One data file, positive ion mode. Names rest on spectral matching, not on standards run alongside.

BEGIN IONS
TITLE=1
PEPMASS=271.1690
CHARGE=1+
95.0860 6 C7H11+
119.0856 9 C9H11+
133.1012 11 C10H13+
169.1009 7 C13H13+
171.1170 7 C13H15+
183.1169 12 C14H15+ loss of C4H8O2
197.1325 7 C15H17+ loss of C3H6O2
211.1124 10 C15H15O+ loss of C3H8O
211.1478 13 C16H19+ loss of C2H4O2
213.1279 7 C15H17O+ loss of C3H6O
215.1064 5 C14H15O2+ loss of C4H8
225.1637 22 C17H21+ loss of CH2O2
253.1584 11 C18H21O+ loss of H2O
271.1690 100 C18H23O2+ precursor
END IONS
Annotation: Composition C18H23O2+; not identified further. Confidence 1.00. Observed at 627 s.

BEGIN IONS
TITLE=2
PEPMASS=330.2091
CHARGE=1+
90.0555 13 C3H8NO2+
102.0918 6 C5H12NO+
127.0577 6 C7H11S+
135.1169 8 C10H15+
169.1045 100 C10H17S+
186.1311 12 C10H20NS+
215.1101 5 C11H19O2S+
229.1256 34 C12H21O2S+
245.1538 5
246.1522 12 C12H24NO2S+ loss of C5H8O
270.1884 19 C15H28NOS+ loss of C2H4O2
281.1297 9
298.1872 12
330.2116 10 C17H32NO3S+ precursor
END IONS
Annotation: Ion C17H32NO3S+, likely [M+H]+ of C17H31NO3S; structure open. Confidence 0.92. Observed at 626 s.

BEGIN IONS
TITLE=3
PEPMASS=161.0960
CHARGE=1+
91.0548 9 C7H7+ loss of C4H6O
93.0705 3 C7H9+ loss of C4H4O
105.0703 34 C8H9+ loss of C3H4O
115.0544 2 C9H7+ loss of C2H6O
117.0698 2 C9H9+ loss of C2H4O
119.0859 13 C9H11+ loss of C2H2O
121.0648 5 C8H9O+ loss of C3H4
128.0623 3
131.0854 4 C10H11+ loss of CH2O
133.0650 5 C9H9O+ loss of C2H4
133.1013 30 C10H13+ loss of CO
143.0857 4 C11H11+ loss of H2O
146.0725 8 C10H10O+•
161.0961 100 C11H13O+ precursor
END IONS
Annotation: Composition C11H13O+; not identified further. Confidence 1.00. Observed at 621 s.

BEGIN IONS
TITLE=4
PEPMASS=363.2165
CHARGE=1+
95.0860 47 C7H11+
105.0703 40 C8H9+
107.0860 47 C8H11+
109.1014 37 C8H13+
111.0444 100 C6H7O2+
115.0756 54 C6H11O2+
119.0858 47 C9H11+
129.0550 55 C6H9O3+
133.1013 55 C10H13+
143.0703 46 C7H11O3+
161.0812 49 C7H13O4+
271.1700 45 C18H23O2+ loss of C3H8O3
285.1861 37 C19H25O2+ loss of C2H6O3
331.1907 46 C20H27O4+ loss of CH4O
END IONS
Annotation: Composition C21H31O5+; not identified further. Confidence 1.00. Observed at 624 s.

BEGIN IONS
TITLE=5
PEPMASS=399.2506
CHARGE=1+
83.0861 26 C6H11+
98.9846 23 H4O4P+
101.0964 25 C6H13O+ from *CCOCCCC
124.9999 8 C2H6O4P+
143.0103 19 C2H8O5P+
199.0729 100 C6H16O5P+
225.0885 2 C8H18O5P+
243.0990 3 C8H20O6P+
299.1616 34 C12H28O6P+ from *OP(=O)(OCCOCCCC)OCCOCCCC
399.2514 4 C18H40O7P+ precursor
END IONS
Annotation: Tri(butoxyethyl)phosphate, C18H39O7P, [M+H]+, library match (level 2). SMILES CCCCOCCOP(=O)(OCCOCCCC)OCCOCCCC Stereochemistry is not determined. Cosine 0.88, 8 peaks. Observed at 623 s.

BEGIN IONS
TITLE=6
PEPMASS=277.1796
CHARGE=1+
105.0703 10 C8H9+
133.1013 12 C10H13+
137.0598 13 C8H9O2+
161.0961 96 C11H13O+
165.0546 41 C9H9O3+
175.1118 28 C12H15O+
179.1067 16 C11H15O2+ loss of C6H10O
193.1222 10 C12H17O2+ loss of C5H8O
203.1066 68 C13H15O2+ loss of C4H10O
203.1428 9 C14H19O+ loss of C3H6O2
217.1586 14 C15H21O+ loss of C2H4O2
221.1172 100 C13H17O3+ loss of C4H8
245.1535 20 C16H21O2+ loss of CH4O
277.1803 51 C17H25O3+ precursor
END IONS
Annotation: Composition C17H25O3+; not identified further. Confidence 1.00. Observed at 622 s.

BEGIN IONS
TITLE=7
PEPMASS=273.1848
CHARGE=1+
93.0704 7 C7H9+
95.0496 15 C6H7O+
95.0861 6 C7H11+
109.1016 11 C8H13+
135.0805 22 C9H11O+
157.1012 7
171.1165 7 C13H15+
179.1068 7 C11H15O2+ loss of C7H10
213.1273 11 C15H17O+ loss of C3H8O
213.1631 6
217.1223 18 C14H17O2+ loss of C4H8
227.1794 5 C17H23+ loss of CH2O2
255.1741 9 C18H23O+ loss of H2O
273.1846 100 C18H25O2+ precursor
END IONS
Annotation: Composition C18H25O2+; not identified further. Confidence 1.00. Observed at 627 s.

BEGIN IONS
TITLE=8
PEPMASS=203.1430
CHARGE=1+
119.0858 4 C9H11+ loss of C5H8O
133.1011 1
143.0855 2 C11H11+ loss of C3H8O
145.1011 1
155.0855 1
156.0934 1
157.1012 6
159.1168 1 C12H15+ loss of C2H4O
161.0960 5 C11H13O+ loss of C3H6
161.1325 2 C12H17+ loss of C2H2O
170.1090 13 C13H14+•
175.1118 1 C12H15O+ loss of C2H4
185.1325 29 C14H17+ loss of H2O
203.1431 100 C14H19O+ precursor
END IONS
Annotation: Composition C14H19O+; not identified further. Confidence 1.00. Observed at 622 s.

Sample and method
Source given for the study: environmental samples
Mass spectrometer: Q Exactive
Preparation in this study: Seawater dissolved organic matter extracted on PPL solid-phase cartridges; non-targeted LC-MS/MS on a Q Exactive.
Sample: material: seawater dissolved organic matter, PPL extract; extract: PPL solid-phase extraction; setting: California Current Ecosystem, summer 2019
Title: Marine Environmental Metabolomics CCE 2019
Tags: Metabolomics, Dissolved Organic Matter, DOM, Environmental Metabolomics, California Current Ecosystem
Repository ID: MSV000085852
